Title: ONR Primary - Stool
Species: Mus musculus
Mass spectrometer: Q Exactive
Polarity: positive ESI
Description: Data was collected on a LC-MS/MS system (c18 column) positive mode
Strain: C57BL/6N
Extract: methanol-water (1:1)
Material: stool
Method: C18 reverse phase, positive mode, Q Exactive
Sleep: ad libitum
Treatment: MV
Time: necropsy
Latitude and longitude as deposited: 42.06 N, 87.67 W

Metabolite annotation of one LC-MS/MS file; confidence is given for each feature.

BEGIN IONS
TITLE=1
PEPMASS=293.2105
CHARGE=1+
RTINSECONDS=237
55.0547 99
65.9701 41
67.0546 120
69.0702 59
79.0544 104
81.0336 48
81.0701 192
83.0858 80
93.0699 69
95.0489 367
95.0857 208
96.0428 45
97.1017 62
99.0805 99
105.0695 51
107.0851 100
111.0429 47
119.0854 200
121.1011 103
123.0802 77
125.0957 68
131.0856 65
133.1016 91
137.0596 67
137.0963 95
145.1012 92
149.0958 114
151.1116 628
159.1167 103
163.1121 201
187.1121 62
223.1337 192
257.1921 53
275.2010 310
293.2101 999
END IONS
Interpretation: Composition C18H29O3+; not identified further.
Peak formulas, by exact mass: 55.0547 C4H7+; 67.0546 C5H7+; 69.0702 C5H9+; 79.0544 C6H7+; 81.0336 C5H5O+; 81.0701 C6H9+; 83.0858 C6H11+; 93.0699 C7H9+; 95.0489 C6H7O+; 95.0857 C7H11+; 97.1017 C7H13+; 99.0805 C6H11O+; 105.0695 C8H9+; 107.0851 C8H11+; 111.0429 C6H7O2+; 119.0854 C9H11+; 121.1011 C9H13+; 123.0802 C8H11O+; 125.0957 C8H13O+; 131.0856 C10H11+; 133.1016 C10H13+; 137.0596 C8H9O2+; 137.0963 C9H13O+; 145.1012 C11H13+; 149.0958 C10H13O+; 151.1116 C10H15O+; 159.1167 C12H15+; 163.1121 C11H15O+; 275.2010 C18H27O2+ (H2O lost); 293.2101 C18H29O3+ (precursor)

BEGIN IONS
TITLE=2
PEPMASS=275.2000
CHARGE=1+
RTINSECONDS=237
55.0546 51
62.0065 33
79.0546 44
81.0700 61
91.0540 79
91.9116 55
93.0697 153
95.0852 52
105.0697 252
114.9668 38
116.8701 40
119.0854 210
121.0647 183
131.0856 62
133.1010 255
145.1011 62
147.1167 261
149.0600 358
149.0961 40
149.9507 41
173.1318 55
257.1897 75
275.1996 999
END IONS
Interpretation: Composition C18H27O2+; not identified further.
Peak formulas, by exact mass: 55.0546 C4H7+; 79.0546 C6H7+; 81.0700 C6H9+; 91.0540 C7H7+; 93.0697 C7H9+; 95.0852 C7H11+; 105.0697 C8H9+; 119.0854 C9H11+; 121.0647 C8H9O+; 131.0856 C10H11+; 133.1010 C10H13+; 145.1011 C11H13+; 147.1167 C11H15+; 149.0600 C9H9O2+; 149.0961 C10H13O+; 173.1318 C13H17+; 257.1897 C18H25O+ (H2O lost); 275.1996 C18H27O2+ (precursor)

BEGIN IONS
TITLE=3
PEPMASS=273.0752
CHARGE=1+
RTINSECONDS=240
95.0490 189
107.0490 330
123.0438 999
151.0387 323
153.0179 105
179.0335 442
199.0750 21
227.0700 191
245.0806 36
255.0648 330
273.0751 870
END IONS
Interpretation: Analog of Dihydrodaidzein (O=C1c2ccc(O)cc2OCC1c1ccc(O)cc1); mass difference +15.9949, +O. So [M+H]+ of C15H12O5. Reads as an extra oxygen (hydroxylated or oxidized form). Treat the relationship as a lead only.
Peak formulas, by exact mass: 95.0490 C6H7O+; 107.0490 C7H7O+; 123.0438 C7H7O2+; 151.0387 C8H7O3+; 153.0179 C7H5O4+; 179.0335 C9H7O4+ (C6H6O lost); 199.0750 C13H11O2+ (C2H2O3 lost); 227.0700 C14H11O3+ (CH2O2 lost); 245.0806 C14H13O4+ (CO lost); 255.0648 C15H11O4+ (H2O lost); 273.0751 C15H13O5+ (precursor)

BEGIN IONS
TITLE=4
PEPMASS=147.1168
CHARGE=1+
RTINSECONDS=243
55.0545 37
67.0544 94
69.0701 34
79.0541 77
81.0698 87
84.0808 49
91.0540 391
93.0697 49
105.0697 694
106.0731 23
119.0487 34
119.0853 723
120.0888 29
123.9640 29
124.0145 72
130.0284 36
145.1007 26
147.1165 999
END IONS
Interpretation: Composition C11H15+; not identified further.
Peak formulas, by exact mass: 55.0545 C4H7+ (C7H8 lost); 67.0544 C5H7+ (C6H8 lost); 69.0701 C5H9+ (C6H6 lost); 79.0541 C6H7+ (C5H8 lost); 81.0698 C6H9+ (C5H6 lost); 91.0540 C7H7+ (C4H8 lost); 93.0697 C7H9+ (C4H6 lost); 105.0697 C8H9+ (C3H6 lost); 119.0853 C9H11+ (C2H4 lost); 147.1165 C11H15+ (precursor)

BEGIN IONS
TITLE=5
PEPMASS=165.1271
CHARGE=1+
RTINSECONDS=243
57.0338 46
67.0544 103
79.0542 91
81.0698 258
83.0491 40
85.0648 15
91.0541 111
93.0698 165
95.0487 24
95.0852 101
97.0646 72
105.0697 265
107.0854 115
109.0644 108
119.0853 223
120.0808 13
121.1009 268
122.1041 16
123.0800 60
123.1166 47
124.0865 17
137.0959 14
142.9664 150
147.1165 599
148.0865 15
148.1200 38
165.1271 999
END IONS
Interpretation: Composition C11H17O+; not identified further. Class: Organooxygen compounds.
Peak formulas, by exact mass: 57.0338 C3H5O+; 67.0544 C5H7+ (C6H10O lost); 79.0542 C6H7+ (C5H10O lost); 81.0698 C6H9+ (C5H8O lost); 83.0491 C5H7O+ (C6H10 lost); 91.0541 C7H7+ (C4H10O lost); 93.0698 C7H9+ (C4H8O lost); 95.0852 C7H11+ (C4H6O lost); 97.0646 C6H9O+ (C5H8 lost); 105.0697 C8H9+ (C3H8O lost); 107.0854 C8H11+ (C3H6O lost); 109.0644 C7H9O+ (C4H8 lost); 119.0853 C9H11+ (C2H6O lost); 121.1009 C9H13+ (C2H4O lost); 123.0800 C8H11O+ (C3H6 lost); 123.1166 C9H15+ (C2H2O lost); 147.1165 C11H15+ (H2O lost); 165.1271 C11H17O+ (precursor)
